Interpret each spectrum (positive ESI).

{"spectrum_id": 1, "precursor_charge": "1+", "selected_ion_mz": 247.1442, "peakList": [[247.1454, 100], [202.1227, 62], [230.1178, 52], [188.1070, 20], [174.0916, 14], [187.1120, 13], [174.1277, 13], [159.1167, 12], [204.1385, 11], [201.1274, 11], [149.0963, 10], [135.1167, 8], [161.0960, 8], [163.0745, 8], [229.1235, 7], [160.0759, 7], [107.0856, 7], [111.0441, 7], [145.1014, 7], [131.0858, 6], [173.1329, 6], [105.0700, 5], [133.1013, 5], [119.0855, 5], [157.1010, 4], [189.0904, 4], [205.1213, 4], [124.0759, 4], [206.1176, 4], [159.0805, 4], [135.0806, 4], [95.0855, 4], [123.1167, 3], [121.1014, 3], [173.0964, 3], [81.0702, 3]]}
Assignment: Ion formula C14H19N2O2+; adduct and structure open. RT 5.2 min.
Peaks:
  m/z 81.0702 C6H9+
  m/z 95.0855 C7H11+
  m/z 105.0700 C8H9+
  m/z 107.0856 C8H11+
  m/z 111.0441 C6H7O2+
  m/z 119.0855 C9H11+
  m/z 121.1014 C9H13+
  m/z 123.1167 C9H15+
  m/z 124.0759 C7H10NO+
  m/z 131.0858 C10H11+
  m/z 133.1013 C10H13+
  m/z 135.0806 C9H11O+
  m/z 135.1167 C10H15+
  m/z 145.1014 C11H13+
  m/z 149.0963 C10H13O+ (loss of C4H6N2O)
  m/z 157.1010 C12H13+ (loss of C2H6N2O2)
  m/z 159.0805 C11H11O+ (loss of C3H8N2O)
  m/z 159.1167 C12H15+ (loss of C2H4N2O2)
  m/z 160.0759 C10H10NO+ (loss of C4H9NO)
  m/z 161.0960 C11H13O+ (loss of C3H6N2O)
  m/z 163.0745 C10H11O2+ (loss of C4H8N2)
  m/z 173.0964 C12H13O+ (loss of C2H6N2O)
  m/z 173.1329 C13H17+ (loss of CH2N2O2)
  m/z 174.0916 C11H12NO+ (loss of C3H7NO)
  m/z 174.1277 C12H16N+ (loss of C2H3NO2)
  m/z 187.1120 C13H15O+ (loss of CH4N2O)
  m/z 188.1070 C12H14NO+ (loss of C2H5NO)
  m/z 189.0904 C12H13O2+ (loss of C2H6N2)
  m/z 202.1227 C13H16NO+ (loss of CH3NO)
  m/z 204.1385 C13H18NO+ (loss of HNCO)
  m/z 206.1176 C12H16NO2+ (loss of C2H3N)
  m/z 230.1178 C14H16NO2+ (loss of NH3)
  m/z 247.1454 precursor

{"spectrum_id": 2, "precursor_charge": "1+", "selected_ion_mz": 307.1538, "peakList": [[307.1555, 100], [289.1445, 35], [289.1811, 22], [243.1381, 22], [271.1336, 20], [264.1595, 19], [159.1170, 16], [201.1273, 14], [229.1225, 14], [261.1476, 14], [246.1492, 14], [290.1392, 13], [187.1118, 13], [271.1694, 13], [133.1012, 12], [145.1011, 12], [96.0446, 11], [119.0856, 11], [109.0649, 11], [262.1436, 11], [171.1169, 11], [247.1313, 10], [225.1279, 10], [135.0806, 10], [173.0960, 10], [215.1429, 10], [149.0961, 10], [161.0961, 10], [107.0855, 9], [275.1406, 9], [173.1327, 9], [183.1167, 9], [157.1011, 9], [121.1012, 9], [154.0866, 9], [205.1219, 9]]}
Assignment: Ion formula C17H23O5+; adduct and structure open. RT 5.2 min.
Peaks:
  m/z 107.0855 C8H11+
  m/z 109.0649 C7H9O+
  m/z 119.0856 C9H11+
  m/z 121.1012 C9H13+
  m/z 133.1012 C10H13+
  m/z 135.0806 C9H11O+
  m/z 145.1011 C11H13+
  m/z 149.0961 C10H13O+
  m/z 157.1011 C12H13+
  m/z 159.1170 C12H15+
  m/z 161.0961 C11H13O+
  m/z 171.1169 C13H15+
  m/z 173.0960 C12H13O+
  m/z 173.1327 C13H17+
  m/z 183.1167 C14H15+
  m/z 187.1118 C13H15O+
  m/z 201.1273 C14H17O+
  m/z 205.1219 C13H17O2+
  m/z 215.1429 C15H19O+ (loss of C2H4O4)
  m/z 225.1279 C16H17O+ (loss of CH6O4)
  m/z 229.1225 C15H17O2+ (loss of C2H6O3)
  m/z 243.1381 C16H19O2+ (loss of CH2O2 + H2O)
  m/z 261.1476 C16H21O3+ (loss of CH2O2)
  m/z 271.1336 C17H19O3+ (loss of 2 H2O)
  m/z 289.1445 C17H21O4+ (loss of H2O)
  m/z 307.1555 precursor
Possible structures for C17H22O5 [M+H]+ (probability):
  Tenulin, CC1CC2OC(=O)C3(C)C2C(OC3(C)O)C2(C)C(=O)C=CC12, p=0.24
  CC(=O)CC1C(=O)OC2C3=C(C)C(=O)CC3C(C)(O)CCC12, p=0.07
  something else, p=0.69

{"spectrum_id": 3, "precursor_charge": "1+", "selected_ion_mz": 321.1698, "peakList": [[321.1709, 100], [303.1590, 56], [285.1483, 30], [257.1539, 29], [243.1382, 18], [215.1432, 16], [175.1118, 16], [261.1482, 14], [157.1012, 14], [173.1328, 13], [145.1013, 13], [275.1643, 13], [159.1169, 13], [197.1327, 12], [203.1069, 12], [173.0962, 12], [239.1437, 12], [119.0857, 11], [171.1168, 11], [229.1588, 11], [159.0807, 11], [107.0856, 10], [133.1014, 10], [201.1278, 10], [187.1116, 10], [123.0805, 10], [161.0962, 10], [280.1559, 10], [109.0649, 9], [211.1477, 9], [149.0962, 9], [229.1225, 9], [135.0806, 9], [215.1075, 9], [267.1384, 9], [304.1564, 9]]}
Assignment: Likely formula C18H24O5 ([M+H]+, ion C18H25O5+). RT 5.3 min.
Peaks:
  m/z 107.0856 C8H11+
  m/z 109.0649 C7H9O+
  m/z 119.0857 C9H11+
  m/z 123.0805 C8H11O+
  m/z 133.1014 C10H13+
  m/z 135.0806 C9H11O+
  m/z 145.1013 C11H13+
  m/z 149.0962 C10H13O+
  m/z 157.1012 C12H13+
  m/z 159.0807 C11H11O+
  m/z 159.1169 C12H15+
  m/z 161.0962 C11H13O+
  m/z 171.1168 C13H15+
  m/z 173.0962 C12H13O+
  m/z 173.1328 C13H17+
  m/z 175.1118 C12H15O+
  m/z 187.1116 C13H15O+
  m/z 197.1327 C15H17+
  m/z 201.1278 C14H17O+
  m/z 203.1069 C13H15O2+
  m/z 211.1477 C16H19+
  m/z 215.1075 C14H15O2+
  m/z 215.1432 C15H19O+
  m/z 229.1225 C15H17O2+ (loss of C3H8O3)
  m/z 229.1588 C16H21O+ (loss of C2H4O4)
  m/z 239.1437 C17H19O+ (loss of CH6O4)
  m/z 243.1382 C16H19O2+ (loss of C2H6O3)
  m/z 257.1539 C17H21O2+ (loss of CH2O2 + H2O)
  m/z 261.1482 C16H21O3+ (loss of C2H4O2)
  m/z 267.1384 C18H19O2+ (loss of 3 H2O)
  m/z 275.1643 C17H23O3+ (loss of CH2O2)
  m/z 285.1483 C18H21O3+ (loss of 2 H2O)
  m/z 303.1590 C18H23O4+ (loss of H2O)
  m/z 321.1709 precursor

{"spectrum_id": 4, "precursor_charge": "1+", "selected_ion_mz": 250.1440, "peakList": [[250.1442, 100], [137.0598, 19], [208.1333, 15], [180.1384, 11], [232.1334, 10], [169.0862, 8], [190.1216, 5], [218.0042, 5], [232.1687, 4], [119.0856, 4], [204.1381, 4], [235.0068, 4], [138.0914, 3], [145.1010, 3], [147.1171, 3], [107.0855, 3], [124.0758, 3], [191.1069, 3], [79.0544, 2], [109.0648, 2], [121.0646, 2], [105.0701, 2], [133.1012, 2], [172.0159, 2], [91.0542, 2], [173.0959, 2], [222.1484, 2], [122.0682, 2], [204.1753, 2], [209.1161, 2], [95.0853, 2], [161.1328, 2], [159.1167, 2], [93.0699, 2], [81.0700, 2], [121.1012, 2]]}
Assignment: Ion formula C14H20NO3+; adduct and structure open. RT 5.4 min.
Peaks:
  m/z 79.0544 C6H7+
  m/z 81.0700 C6H9+
  m/z 91.0542 C7H7+
  m/z 93.0699 C7H9+
  m/z 95.0853 C7H11+
  m/z 105.0701 C8H9+
  m/z 107.0855 C8H11+
  m/z 109.0648 C7H9O+
  m/z 119.0856 C9H11+
  m/z 121.0646 C8H9O+
  m/z 121.1012 C9H13+
  m/z 124.0758 C7H10NO+
  m/z 133.1012 C10H13+
  m/z 137.0598 C8H9O2+
  m/z 138.0914 C8H12NO+
  m/z 145.1010 C11H13+
  m/z 147.1171 C11H15+
  m/z 159.1167 C12H15+ (loss of C2H5NO3)
  m/z 161.1328 C12H17+ (loss of C2H3NO3)
  m/z 169.0862 C9H13O3+ (loss of C5H7N)
  m/z 173.0959 C12H13O+ (loss of C2H7NO2)
  m/z 180.1384 C11H18NO+ (loss of C3H2O2)
  m/z 191.1069 C12H15O2+ (loss of C2H5NO)
  m/z 204.1381 C13H18NO+ (loss of CH2O2)
  m/z 208.1333 C12H18NO2+ (loss of C2H2O)
  m/z 222.1484 C13H20NO2+ (loss of CO)
  m/z 232.1334 C14H18NO2+ (loss of H2O)
  m/z 250.1442 precursor

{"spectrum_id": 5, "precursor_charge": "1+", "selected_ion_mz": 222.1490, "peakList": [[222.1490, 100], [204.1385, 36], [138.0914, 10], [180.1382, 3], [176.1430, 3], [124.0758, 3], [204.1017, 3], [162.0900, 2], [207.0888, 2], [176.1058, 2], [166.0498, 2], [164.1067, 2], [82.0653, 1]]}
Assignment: Ion formula C13H20NO2+; adduct and structure open. RT 5.4 min.
Peaks:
  m/z 82.0653 C5H8N+
  m/z 124.0758 C7H10NO+ (loss of C6H10O)
  m/z 138.0914 C8H12NO+ (loss of C5H8O)
  m/z 164.1067 C10H14NO+ (loss of C3H6O)
  m/z 176.1430 C12H18N+ (loss of CH2O2)
  m/z 180.1382 C11H18NO+ (loss of C2H2O)
  m/z 204.1385 C13H18NO+ (loss of H2O)
  m/z 222.1490 precursor

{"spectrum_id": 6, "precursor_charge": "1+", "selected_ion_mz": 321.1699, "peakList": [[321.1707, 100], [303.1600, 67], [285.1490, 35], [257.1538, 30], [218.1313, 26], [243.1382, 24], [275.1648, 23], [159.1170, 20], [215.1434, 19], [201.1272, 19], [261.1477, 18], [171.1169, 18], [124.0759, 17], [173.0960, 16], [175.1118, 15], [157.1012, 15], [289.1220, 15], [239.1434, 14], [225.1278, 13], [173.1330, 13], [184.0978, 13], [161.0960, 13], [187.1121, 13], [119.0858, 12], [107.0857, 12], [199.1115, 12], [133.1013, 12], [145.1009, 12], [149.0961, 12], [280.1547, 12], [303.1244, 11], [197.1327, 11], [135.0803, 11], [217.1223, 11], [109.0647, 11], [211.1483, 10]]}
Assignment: Ion formula C18H25O5+; adduct and structure open. RT 5.4 min.
Peaks:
  m/z 107.0857 C8H11+
  m/z 109.0647 C7H9O+
  m/z 119.0858 C9H11+
  m/z 133.1013 C10H13+
  m/z 135.0803 C9H11O+
  m/z 145.1009 C11H13+
  m/z 149.0961 C10H13O+
  m/z 157.1012 C12H13+
  m/z 159.1170 C12H15+
  m/z 161.0960 C11H13O+
  m/z 171.1169 C13H15+
  m/z 173.0960 C12H13O+
  m/z 173.1330 C13H17+
  m/z 175.1118 C12H15O+
  m/z 187.1121 C13H15O+
  m/z 197.1327 C15H17+
  m/z 199.1115 C14H15O+
  m/z 201.1272 C14H17O+
  m/z 211.1483 C16H19+
  m/z 215.1434 C15H19O+
  m/z 217.1223 C14H17O2+
  m/z 225.1278 C16H17O+ (loss of C2H8O4)
  m/z 239.1434 C17H19O+ (loss of CH6O4)
  m/z 243.1382 C16H19O2+ (loss of C2H6O3)
  m/z 257.1538 C17H21O2+ (loss of CH2O2 + H2O)
  m/z 261.1477 C16H21O3+ (loss of C2H4O2)
  m/z 275.1648 C17H23O3+ (loss of CH2O2)
  m/z 285.1490 C18H21O3+ (loss of 2 H2O)
  m/z 303.1600 C18H23O4+ (loss of H2O)
  m/z 321.1707 precursor

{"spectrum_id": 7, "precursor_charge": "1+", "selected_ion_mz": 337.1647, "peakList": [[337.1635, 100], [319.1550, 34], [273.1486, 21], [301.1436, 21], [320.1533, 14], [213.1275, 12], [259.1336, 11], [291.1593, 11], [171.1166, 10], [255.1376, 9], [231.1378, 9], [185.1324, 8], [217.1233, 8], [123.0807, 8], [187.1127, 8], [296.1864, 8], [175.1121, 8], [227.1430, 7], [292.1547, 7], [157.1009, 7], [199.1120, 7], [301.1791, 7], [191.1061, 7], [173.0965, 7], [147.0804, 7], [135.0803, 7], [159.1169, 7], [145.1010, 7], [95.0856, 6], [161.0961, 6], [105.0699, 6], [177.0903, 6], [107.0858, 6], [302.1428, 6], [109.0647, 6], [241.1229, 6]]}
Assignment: Likely formula C18H24O6 ([M+H]+, ion C18H25O6+). RT 5.4 min.
Peaks:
  m/z 95.0856 C7H11+
  m/z 105.0699 C8H9+
  m/z 107.0858 C8H11+
  m/z 109.0647 C7H9O+
  m/z 123.0807 C8H11O+
  m/z 135.0803 C9H11O+
  m/z 145.1010 C11H13+
  m/z 147.0804 C10H11O+
  m/z 157.1009 C12H13+
  m/z 159.1169 C12H15+
  m/z 161.0961 C11H13O+
  m/z 171.1166 C13H15+
  m/z 173.0965 C12H13O+
  m/z 175.1121 C12H15O+
  m/z 177.0903 C11H13O2+
  m/z 185.1324 C14H17+
  m/z 187.1127 C13H15O+
  m/z 191.1061 C12H15O2+
  m/z 199.1120 C14H15O+
  m/z 213.1275 C15H17O+
  m/z 217.1233 C14H17O2+
  m/z 227.1430 C16H19O+
  m/z 231.1378 C15H19O2+
  m/z 241.1229 C16H17O2+ (loss of C2H8O4)
  m/z 255.1376 C17H19O2+ (loss of CH6O4)
  m/z 259.1336 C16H19O3+ (loss of C2H6O3)
  m/z 273.1486 C17H21O3+ (loss of CH2O2 + H2O)
  m/z 291.1593 C17H23O4+ (loss of CH2O2)
  m/z 301.1436 C18H21O4+ (loss of 2 H2O)
  m/z 319.1550 C18H23O5+ (loss of H2O)
  m/z 337.1635 precursor

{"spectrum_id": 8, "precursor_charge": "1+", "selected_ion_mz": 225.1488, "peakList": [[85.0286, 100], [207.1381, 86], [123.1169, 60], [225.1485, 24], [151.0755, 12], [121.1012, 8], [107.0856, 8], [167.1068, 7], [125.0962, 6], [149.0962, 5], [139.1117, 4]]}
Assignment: Likely formula C13H20O3 ([M+H]+, ion C13H21O3+). RT 5.9 min.
Peaks:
  m/z 85.0286 C4H5O2+
  m/z 107.0856 C8H11+
  m/z 121.1012 C9H13+
  m/z 123.1169 C9H15+
  m/z 125.0962 C8H13O+
  m/z 139.1117 C9H15O+ (loss of C4H6O2)
  m/z 149.0962 C10H13O+ (loss of C3H8O2)
  m/z 151.0755 C9H11O2+ (loss of C4H10O)
  m/z 167.1068 C10H15O2+ (loss of C3H6O)
  m/z 207.1381 C13H19O2+ (loss of H2O)
  m/z 225.1485 precursor

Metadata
Source given for the study: environmental samples
Mass spectrometer: Q Exactive
This injection: method: C18 reverse phase, Q Exactive, positive ESI; extract: solid phase extraction (PPL), methanol; material: dissolved organic matter from seawater (PPL extract); setting: oxycline
Study: Lab ETNP 2017 and 2018
